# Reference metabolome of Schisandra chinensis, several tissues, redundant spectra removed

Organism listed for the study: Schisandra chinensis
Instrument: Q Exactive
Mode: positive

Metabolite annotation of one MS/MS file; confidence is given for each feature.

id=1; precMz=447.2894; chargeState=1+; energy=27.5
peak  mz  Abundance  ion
1  447.2896  100  C30H39O3+ precursor
2  429.2787  66  C30H37O2+
3  255.1743  45  C18H23O+
4  307.2054  44  C22H27O+
5  279.1746  35  C20H23O+
6  157.1013  34  C12H13+
7  95.0860  33  C7H11+
8  83.0498  33  C5H7O+
9  145.1012  28  C11H13+
10  93.0705  28  C7H9+
11  195.1169  26  C15H15+
12  105.0703  25  C8H9+
13  107.0860  25  C8H11+
14  201.1274  25  C14H17O+
15  333.2209  24  C24H29O+
16  183.1168  24  C14H15+
17  119.0859  23  C9H11+
18  169.1010  23  C13H13+
Result: Ion formula C30H39O3+; adduct and structure open.

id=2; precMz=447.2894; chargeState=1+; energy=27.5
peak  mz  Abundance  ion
1  171.0805  100  C12H11O+
2  213.1274  96  C15H17O+
3  95.0861  49  C7H11+
4  447.2927  41  C30H39O3+ precursor
5  107.0860  40  C8H11+
6  215.1430  34  C15H19O+
7  119.0857  30  C9H11+
8  183.0806  29  C13H11O+
9  93.0704  28  C7H9+
10  145.1013  28  C11H13+
11  227.1430  28  C16H19O+
12  429.2794  27  C30H37O2+
13  105.0702  25  C8H9+
14  133.1012  25  C10H13+
15  185.0962  23  C13H13O+
16  143.0854  22  C11H11+
17  159.1170  21  C12H15+
18  201.1272  20  C14H17O+
Result: Tentative composition C30H39O3+.

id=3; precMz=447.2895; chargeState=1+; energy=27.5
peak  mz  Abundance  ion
1  447.2911  100  C30H39O3+ precursor
2  307.2053  49  C22H27O+
3  429.2800  44  C30H37O2+
4  161.0963  37  C11H13O+
5  251.1430  36  C18H19O+
6  135.0805  36  C9H11O+
7  95.0861  34  C7H11+
8  93.0705  28  C7H9+
9  105.0703  26  C8H9+
10  253.1586  23  C18H21O+
11  119.0859  21  C9H11+
12  107.0860  21  C8H11+
13  265.1587  20  C19H21O+
14  199.1118  19  C14H15O+
15  185.0965  18  C13H13O+
16  333.2209  18  C24H29O+
17  81.0706  17  C6H9+
18  133.1013  17  C10H13+
Result: Ion formula C30H39O3+; adduct and structure open.

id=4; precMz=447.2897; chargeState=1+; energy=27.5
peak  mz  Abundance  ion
1  447.2898  100  C30H39O3+ precursor
2  429.2794  58  C30H37O2+
3  253.1588  30  C18H21O+
4  251.1433  27  C18H19O+
5  95.0861  24  C7H11+
6  333.2213  23  C24H29O+
7  307.2055  21  C22H27O+
8  223.1481  18  C17H19+
9  209.1328  18  C16H17+
10  93.0705  18  C7H9+
11  271.0598  17
12  157.1013  16  C12H13+
13  119.0858  16  C9H11+
14  105.0704  15  C8H9+
15  265.1588  14  C19H21O+
16  221.1324  14  C17H17+
17  67.0551  14  C5H7+
18  169.1012  13  C13H13+
Result: Ion formula C30H39O3+; adduct and structure open.

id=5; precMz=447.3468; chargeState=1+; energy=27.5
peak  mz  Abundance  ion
1  167.0704  100  C9H11O3+
2  166.0626  34  C9H10O3+•
3  69.0707  32  C5H9+
4  430.3442  25  C28H46O3+•
5  151.0755  22  C9H11O2+
6  83.0862  19  C6H11+
7  55.0551  18  C4H7+
8  429.3357  17  C28H45O3+
9  138.0677  16  C8H10O2+•
10  95.0860  14  C7H11+
11  97.1015  12  C7H13+
12  137.0597  12  C8H9O2+
13  207.1018  12  C12H15O3+
14  57.0708  11  C4H9+
15  165.0549  11  C9H9O3+
16  81.0706  10  C6H9+
17  93.0706  8  C7H9+
18  205.0863  8  C12H13O3+
Result: Ion formula C28H47O4+; adduct and structure open.

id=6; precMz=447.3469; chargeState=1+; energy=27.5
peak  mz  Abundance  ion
1  181.0496  100  C9H9O4+
2  447.3448  50  C28H47O4+ precursor
3  111.0444  29  C6H7O2+
4  139.0390  25  C7H7O3+
5  167.0705  21  C9H11O3+
6  165.0548  20  C9H9O3+
7  429.3342  19
8  57.0708  17  C4H9+
9  69.0706  14  C5H9+
10  71.0863  13  C5H11+
11  55.0551  10  C4H7+
12  83.0862  9  C6H11+
13  81.0706  9  C6H9+
14  55.0187  8  C3H3O+
15  95.0860  8  C7H11+
16  97.1017  8  C7H13+
17  153.0546  8  C8H9O3+
18  85.1018  7  C6H13+
Result: Ion formula C28H47O4+; adduct and structure open. Class: Prenol lipids.

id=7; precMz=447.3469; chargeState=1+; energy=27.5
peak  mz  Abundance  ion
1  69.0707  100  C5H9+
2  429.3325  55
3  55.0551  50  C4H7+
4  83.0862  43  C6H11+
5  57.0707  42  C4H9+
6  95.0860  39  C7H11+
7  81.0706  39  C6H9+
8  165.0910  38  C10H13O2+
9  401.3419  38  C27H45O2+
10  83.0498  33  C5H7O+
11  71.0863  30  C5H11+
12  97.1018  30  C7H13+
13  167.0707  28  C9H11O3+
14  111.1173  24  C8H15+
15  67.0550  20  C5H7+
16  139.0758  20  C8H11O2+
17  109.1019  19  C8H13+
18  107.0859  18  C8H11+
Result: Ion formula C28H47O4+; adduct and structure open.

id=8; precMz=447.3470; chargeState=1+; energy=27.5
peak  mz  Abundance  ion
1  447.3471  100  C28H47O4+ precursor
2  195.0654  32  C10H11O4+
3  209.0809  17  C11H13O4+
4  223.0966  16  C12H15O4+
5  181.0496  14  C9H9O4+
6  99.0082  12  C4H3O3+
7  237.1121  12  C13H17O4+
8  251.1278  9  C14H19O4+
9  57.0708  8  C4H9+
10  265.1437  5  C15H21O4+
11  71.0864  4  C5H11+
12  153.0547  4  C8H9O3+
13  113.0236  3  C5H5O3+
14  95.0132  2  C5H3O2+
15  163.0758  2  C10H11O2+
16  99.0447  2  C5H7O2+
17  177.0914  2  C11H13O2+
18  191.0703  2  C11H11O3+
Result: Ion formula C28H47O4+; adduct and structure open.
Chance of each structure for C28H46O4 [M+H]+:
  CCCCCCCCCCCCCCCCCC1CC(=O)c2c(O)c(C)c(O)c(C)c2O1 7%
  CCCCC=CCCCCCCCCCCCCCCCC1=C(O)C(=O)C(C)=C(O)C1=O 3%
  CCCCC=CCCCCCCCCCCCCCCCCC1=C(O)C(=O)C=C(O)C1=O (in silico) 3%
  not listed 87%

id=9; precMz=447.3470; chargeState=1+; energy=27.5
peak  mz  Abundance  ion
1  167.0704  100  C9H11O3+
2  166.0626  47  C9H10O3+•
3  69.0707  37  C5H9+
4  181.0496  34  C9H9O4+
5  430.3432  30
6  139.0391  24  C7H7O3+
7  81.0705  22  C6H9+
8  95.0861  22  C7H11+
9  83.0862  22  C6H11+
10  138.0676  22  C8H10O2+•
11  55.0551  20  C4H7+
12  151.0752  19  C9H11O2+
13  429.2777  18
14  93.0704  16  C7H9+
15  447.3450  13  C28H47O4+ precursor
16  429.3358  13  C28H45O3+
17  67.0551  13  C5H7+
18  165.0552  12  C9H9O3+
Result: Ion formula C28H47O4+; adduct and structure open.
Chance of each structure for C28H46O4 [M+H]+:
  Cc1c(O)cc2c(c1C(=O)O)OC(C)(CCCC(C)CCCC(C)CCCC(C)C)CC2 7%
  CCCCCCCCCCCCCCCCCC1CC(=O)c2c(O)c(C)c(O)c(C)c2O1 3%
  not listed 90%

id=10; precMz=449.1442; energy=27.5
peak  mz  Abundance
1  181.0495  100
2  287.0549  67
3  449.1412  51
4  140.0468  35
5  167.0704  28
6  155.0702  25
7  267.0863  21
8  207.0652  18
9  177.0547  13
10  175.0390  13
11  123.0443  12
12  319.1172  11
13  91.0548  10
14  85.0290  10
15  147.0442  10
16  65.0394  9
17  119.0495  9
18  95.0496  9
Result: No annotation.

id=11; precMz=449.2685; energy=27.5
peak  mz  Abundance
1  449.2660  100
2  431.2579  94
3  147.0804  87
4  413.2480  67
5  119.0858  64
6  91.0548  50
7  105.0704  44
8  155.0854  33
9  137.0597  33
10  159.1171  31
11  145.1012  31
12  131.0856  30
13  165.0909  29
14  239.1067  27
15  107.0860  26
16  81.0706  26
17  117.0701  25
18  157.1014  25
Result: No confident match or formula.

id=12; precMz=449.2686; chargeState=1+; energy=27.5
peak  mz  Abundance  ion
1  431.2581  100  C29H35O3+
2  83.0498  54  C5H7O+
3  55.0551  38  C4H7+
4  449.2647  27  C29H37O4+ precursor
5  95.0861  19  C7H11+
6  185.0963  14  C13H13O+
7  291.1743  13  C21H23O+
8  237.1275  13  C17H17O+
9  105.0703  12  C8H9+
10  405.2790  12  C28H37O2+
11  67.0551  11  C5H7+
12  93.0705  10  C7H9+
13  235.1118  10  C17H15O+
14  157.1015  10  C12H13+
15  91.0548  9  C7H7+
16  207.1168  9  C16H15+
17  209.1321  9  C16H17+
18  155.0856  9  C12H11+
Result: Ion formula C29H37O4+; adduct and structure open.

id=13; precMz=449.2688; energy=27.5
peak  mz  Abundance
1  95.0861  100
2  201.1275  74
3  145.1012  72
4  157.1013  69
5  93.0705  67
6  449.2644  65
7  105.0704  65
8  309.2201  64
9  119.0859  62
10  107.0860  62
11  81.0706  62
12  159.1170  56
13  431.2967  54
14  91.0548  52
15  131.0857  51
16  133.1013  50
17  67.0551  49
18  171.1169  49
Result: No confident match or formula.

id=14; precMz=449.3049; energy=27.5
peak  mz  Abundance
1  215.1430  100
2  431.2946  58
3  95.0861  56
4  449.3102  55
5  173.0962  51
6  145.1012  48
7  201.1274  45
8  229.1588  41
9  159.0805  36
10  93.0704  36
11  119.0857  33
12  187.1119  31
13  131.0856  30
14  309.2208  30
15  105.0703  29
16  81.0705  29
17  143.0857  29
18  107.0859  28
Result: No annotation.

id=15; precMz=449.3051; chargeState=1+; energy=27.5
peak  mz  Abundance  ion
1  449.3059  100  C30H41O3+ precursor
2  95.0861  31  C7H11+
3  309.2209  30  C22H29O+
4  119.0859  23  C9H11+
5  105.0704  21  C8H9+
6  93.0705  20  C7H9+
7  431.2975  20
8  157.1013  19  C12H13+
9  145.1012  17  C11H13+
10  169.1013  17  C13H13+
11  107.0860  16  C8H11+
12  171.1171  16  C13H15+
13  143.0856  14  C11H11+
14  159.1168  14  C12H15+
15  81.0706  13  C6H9+
16  183.1169  12  C14H15+
17  67.0550  12  C5H7+
18  133.1012  10  C10H13+
Result: Ion formula C30H41O3+; adduct and structure open.

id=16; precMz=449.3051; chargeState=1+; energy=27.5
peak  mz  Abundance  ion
1  449.3048  100  C30H41O3+ precursor
2  431.2945  54  C30H39O2+
3  95.0861  27  C7H11+
4  93.0704  21  C7H9+
5  119.0858  20  C9H11+
6  157.1013  18  C12H13+
7  105.0703  16  C8H9+
8  171.1168  15  C13H15+
9  83.0498  15  C5H7O+
10  107.0859  15  C8H11+
11  255.1742  15  C18H23O+
12  133.1013  14  C10H13+
13  145.1011  14  C11H13+
14  169.1012  14  C13H13+
15  183.1169  13  C14H15+
16  67.0550  13  C5H7+
17  309.2209  13  C22H29O+
18  143.0856  12  C11H11+
Result: Ion formula C30H41O3+; adduct and structure open.

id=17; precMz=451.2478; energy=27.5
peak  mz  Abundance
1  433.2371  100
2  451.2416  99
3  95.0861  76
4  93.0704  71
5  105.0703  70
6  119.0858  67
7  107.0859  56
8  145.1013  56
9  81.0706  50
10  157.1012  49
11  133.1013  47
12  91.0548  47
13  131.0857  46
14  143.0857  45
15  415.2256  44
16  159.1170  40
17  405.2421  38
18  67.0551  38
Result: No annotation.

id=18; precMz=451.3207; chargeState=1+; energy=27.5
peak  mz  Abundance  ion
1  451.3239  100  C30H43O3+ precursor
2  95.0861  67  C7H11+
3  433.3117  58  C30H41O2+
4  145.1012  53  C11H13+
5  107.0860  52  C8H11+
6  119.0858  51  C9H11+
7  105.0703  50  C8H9+
8  81.0706  46  C6H9+
9  131.0856  38  C10H11+
10  93.0704  37  C7H9+
11  159.1169  37  C12H15+
12  121.1014  36  C9H13+
13  109.1015  34  C8H13+
14  157.1014  33  C12H13+
15  133.1013  33  C10H13+
16  67.0550  33  C5H7+
17  173.1326  26  C13H17+
18  171.1169  23  C13H15+
Result: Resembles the [M+H-H2O]+ spectrum of enoxolone (CC1(C(=O)O)CCC2(C)CCC3(C)C(=CC(=O)C4C5(C)CCC(O)C(C)(C)C5CCC43C)C2C1, m/z 453.3363); the precursor differs by -H2. 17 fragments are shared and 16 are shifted. Ion formula C30H43O3+. Treat the relationship as a lead only.

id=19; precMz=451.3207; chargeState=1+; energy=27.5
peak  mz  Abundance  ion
1  451.3206  100  C30H43O3+ precursor
2  173.1326  87  C13H17+
3  95.0861  79  C7H11+
4  159.1170  64  C12H15+
5  119.0857  58  C9H11+
6  107.0859  55  C8H11+
7  105.0703  53  C8H9+
8  311.2362  50
9  433.3116  48  C30H41O2+
10  133.1011  48  C10H13+
11  93.0704  46  C7H9+
12  81.0706  42  C6H9+
13  145.1013  41  C11H13+
14  131.0855  40  C10H11+
15  67.0550  39  C5H7+
16  121.1016  36  C9H13+
17  109.1016  34  C8H13+
18  135.1169  29  C10H15+
Result: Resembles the [M+H-H2O]+ spectrum of enoxolone (CC1(C(=O)O)CCC2(C)CCC3(C)C(=CC(=O)C4C5(C)CCC(O)C(C)(C)C5CCC43C)C2C1, m/z 453.3363); the precursor differs by -H2. 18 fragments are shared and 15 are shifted. That gives C30H43O3+. The scaffold is a hypothesis.

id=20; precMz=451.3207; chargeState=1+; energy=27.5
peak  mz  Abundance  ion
1  451.3230  100  C30H43O3+ precursor
2  95.0861  63  C7H11+
3  433.3117  56  C30H41O2+
4  119.0858  56  C9H11+
5  145.1012  53  C11H13+
6  81.0706  50  C6H9+
7  107.0859  46  C8H11+
8  105.0703  42  C8H9+
9  93.0704  39  C7H9+
10  133.1013  39  C10H13+
11  131.0855  39  C10H11+
12  159.1169  39  C12H15+
13  109.1016  38  C8H13+
14  121.1014  34  C9H13+
15  157.1012  34  C12H13+
16  147.1169  29  C11H15+
17  67.0551  28  C5H7+
18  143.0856  28  C11H11+
Result: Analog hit: enoxolone | CC1(C(=O)O)CCC2(C)CCC3(C)C(=CC(=O)C4C5(C)CCC(O)C(C)(C)C5CCC43C)C2C1 | [M+H-H2O]+ | delta -2.0157 | -H2. 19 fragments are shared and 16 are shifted. Ion formula C30H43O3+. The scaffold is a hypothesis.

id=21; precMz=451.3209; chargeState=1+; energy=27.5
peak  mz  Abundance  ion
1  451.3218  100  C30H43O3+ precursor
2  433.3109  58  C30H41O2+
3  95.0861  50  C7H11+
4  107.0859  47  C8H11+
5  119.0857  45  C9H11+
6  121.1014  40  C9H13+
7  81.0706  36  C6H9+
8  145.1013  35  C11H13+
9  105.0704  35  C8H9+
10  93.0704  33  C7H9+
11  159.1168  33  C12H15+
12  133.1013  31  C10H13+
13  355.2627  31
14  173.1327  26  C13H17+
15  109.1015  24  C8H13+
16  157.1014  22  C12H13+
17  147.1169  21  C11H15+
18  131.0856  21  C10H11+
Result: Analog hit: enoxolone | CC1(C(=O)O)CCC2(C)CCC3(C)C(=CC(=O)C4C5(C)CCC(O)C(C)(C)C5CCC43C)C2C1 | [M+H-H2O]+ | delta -2.0157 | -H2. (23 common, 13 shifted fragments) That gives C30H43O3+. The scaffold is a hypothesis.

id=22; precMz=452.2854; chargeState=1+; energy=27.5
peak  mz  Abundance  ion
1  237.1850  100  C15H25O2+
2  151.1119  75  C10H15O+
3  219.1749  56  C15H23O+
4  105.0702  25  C8H9+
5  107.0859  24  C8H11+
6  133.1013  23  C10H13+
7  123.0444  19  C7H7O2+
8  145.1014  16  C11H13+
9  81.0707  15  C6H9+
10  93.0707  14  C7H9+
11  159.1170  14  C12H15+
12  109.1017  13  C8H13+
13  260.1012  13
14  85.0291  12  C4H5O2+
15  201.1631  12
16  95.0862  12  C7H11+
17  119.0862  11  C9H11+
18  95.0497  11  C6H7O+
Result: C21H42NO9+; most likely C21H38O9 as [M+NH4]+. No structure assigned.

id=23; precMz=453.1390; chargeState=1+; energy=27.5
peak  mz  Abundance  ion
1  139.0390  100  C7H7O3+
2  123.0444  60  C7H7O2+
3  291.0861  24  C15H15O6+
4  165.0550  17  C9H9O3+
5  147.0442  17  C9H7O2+
6  163.0390  11  C9H7O3+
7  85.0292  6  C4H5O2+
8  207.0659  5  C11H11O4+
9  161.0598  5  C10H9O2+
10  119.0496  5  C8H7O+
11  151.0392  5  C8H7O3+
12  453.1364  5  C21H25O11+ precursor
13  135.0444  4  C8H7O2+
14  205.0497  3
15  111.0446  3
16  97.0289  3
17  273.0768  3
18  95.0497  2
Result: C21H25O11+; most likely C21H24O11 as [M+H]+. No structure assigned. Class: Flavonoids.
Chance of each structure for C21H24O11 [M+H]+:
  Catechin 7-O-glucopyranoside, OCC1OC(Oc2cc(O)c3c(c2)OC(c2ccc(O)c(O)c2)C(O)C3)C(O)C(O)C1O 50%
  Catechin-5-O-glucoside, OCC1OC(Oc2cc(O)cc3c2CC(O)C(c2ccc(O)c(O)c2)O3)C(O)C(O)C1O 17%
  Catechin 4'-O-glucopyranoside, OCC1OC(Oc2ccc(C3Oc4cc(O)cc(O)c4CC3O)cc2O)C(O)C(O)C1O 7%
  Catechin 3'-glucoside, OCC1OC(Oc2cc(C3Oc4cc(O)cc(O)c4CC3O)ccc2O)C(O)C(O)C1O 5%
  not listed 21%

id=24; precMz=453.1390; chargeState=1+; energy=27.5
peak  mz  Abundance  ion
1  139.0390  100  C7H7O3+
2  123.0443  58  C7H7O2+
3  291.0863  22  C15H15O6+
4  147.0440  17  C9H7O2+
5  165.0548  16  C9H9O3+
6  85.0290  10  C4H5O2+
7  119.0494  5  C8H7O+
8  207.0660  4  C11H11O4+
9  163.0392  4  C9H7O3+
10  69.0343  4
11  151.0390  4
12  161.0595  4
13  127.0391  3
14  145.0502  3
15  140.0422  2
16  81.0341  2
17  124.0477  2
18  205.0498  2
Result: C21H25O11+; most likely C21H24O11 as [M+H]+. No structure assigned. Class: Flavonoids.
Chance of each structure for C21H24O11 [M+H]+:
  Catechin 7-O-glucopyranoside, OCC1OC(Oc2cc(O)c3c(c2)OC(c2ccc(O)c(O)c2)C(O)C3)C(O)C(O)C1O 50%
  Catechin-5-O-glucoside, OCC1OC(Oc2cc(O)cc3c2CC(O)C(c2ccc(O)c(O)c2)O3)C(O)C(O)C1O 17%
  Catechin 4'-O-glucopyranoside, OCC1OC(Oc2ccc(C3Oc4cc(O)cc(O)c4CC3O)cc2O)C(O)C(O)C1O 7%
  Catechin 3'-glucoside, OCC1OC(Oc2cc(C3Oc4cc(O)cc(O)c4CC3O)ccc2O)C(O)C(O)C1O 5%
  not listed 21%

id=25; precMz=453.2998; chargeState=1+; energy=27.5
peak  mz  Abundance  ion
1  435.2893  100  C29H39O3+
2  453.2988  37  C29H41O4+ precursor
3  95.0860  36  C7H11+
4  123.0806  28  C8H11O+
5  157.1011  28  C12H13+
6  159.1170  25  C12H15+
7  119.0857  23  C9H11+
8  183.1169  23  C14H15+
9  105.0703  23  C8H9+
10  417.2796  23  C29H37O2+
11  81.0704  22  C6H9+
12  93.0704  21  C7H9+
13  145.1012  20  C11H13+
14  107.0859  19  C8H11+
15  125.0963  19  C8H13O+
16  169.1013  19  C13H13+
17  195.1173  19  C15H15+
18  171.1168  19  C13H15+
Result: Ion formula C29H41O4+; adduct and structure open.

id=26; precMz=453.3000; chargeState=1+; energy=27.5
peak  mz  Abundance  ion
1  95.0861  100  C7H11+
2  407.2934  82
3  107.0860  82  C8H11+
4  105.0703  80  C8H9+
5  119.0859  79  C9H11+
6  159.1169  79  C12H15+
7  157.1013  73  C12H13+
8  145.1012  73  C11H13+
9  93.0704  72  C7H9+
10  81.0706  58  C6H9+
11  143.0855  57  C11H11+
12  131.0857  57  C10H11+
13  171.1169  56  C13H15+
14  197.1325  54  C15H17+
15  133.1013  54  C10H13+
16  453.2988  53  C29H41O4+ precursor
17  435.2792  48
18  121.1015  46  C9H13+
Result: Ion formula C29H41O4+; adduct and structure open.

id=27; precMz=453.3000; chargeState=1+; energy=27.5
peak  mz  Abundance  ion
1  145.1011  100  C11H13+
2  95.0861  98  C7H11+
3  435.2957  88
4  377.2476  79  C26H33O2+
5  119.0857  74  C9H11+
6  197.1325  70  C15H17+
7  105.0701  67  C8H9+
8  93.0706  66  C7H9+
9  143.0857  61  C11H11+
10  183.1174  57  C14H15+
11  209.1323  56  C16H17+
12  157.1012  56  C12H13+
13  81.0707  55  C6H9+
14  195.1171  55  C15H15+
15  159.1171  54  C12H15+
16  171.1167  52  C13H15+
17  107.0860  52  C8H11+
18  251.1790  52  C19H23+
Result: Ion formula C29H41O4+; adduct and structure open.

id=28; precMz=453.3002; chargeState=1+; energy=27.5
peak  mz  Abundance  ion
1  435.2895  100  C29H39O3+
2  453.2999  45  C29H41O4+ precursor
3  95.0861  44  C7H11+
4  157.1013  31  C12H13+
5  119.0860  29  C9H11+
6  123.0807  29  C8H11O+
7  93.0705  28  C7H9+
8  145.1013  27  C11H13+
9  105.0704  26  C8H9+
10  417.2794  25  C29H37O2+
11  143.0857  25  C11H11+
12  159.1171  24  C12H15+
13  107.0860  24  C8H11+
14  133.1015  23  C10H13+
15  183.1169  23  C14H15+
16  125.0964  23  C8H13O+
17  171.1170  22  C13H15+
18  169.1012  21  C13H13+
Result: Ion formula C29H41O4+; adduct and structure open.

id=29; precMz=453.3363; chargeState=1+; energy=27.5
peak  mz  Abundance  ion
1  453.3368  100  C30H45O3+ precursor
2  95.0861  68  C7H11+
3  435.3266  57  C30H43O2+
4  119.0858  57  C9H11+
5  107.0859  56  C8H11+
6  81.0706  47  C6H9+
7  105.0703  45  C8H9+
8  93.0705  43  C7H9+
9  109.1016  41  C8H13+
10  121.1014  40  C9H13+
11  133.1014  39  C10H13+
12  145.1012  31  C11H13+
13  159.1172  26  C12H15+
14  67.0550  26  C5H7+
15  79.0549  25  C6H7+
16  89.0603  25
17  161.1325  22  C12H17+
18  221.1538  20  C14H21O2+
Result: Ion formula C30H45O3+; adduct and structure open.
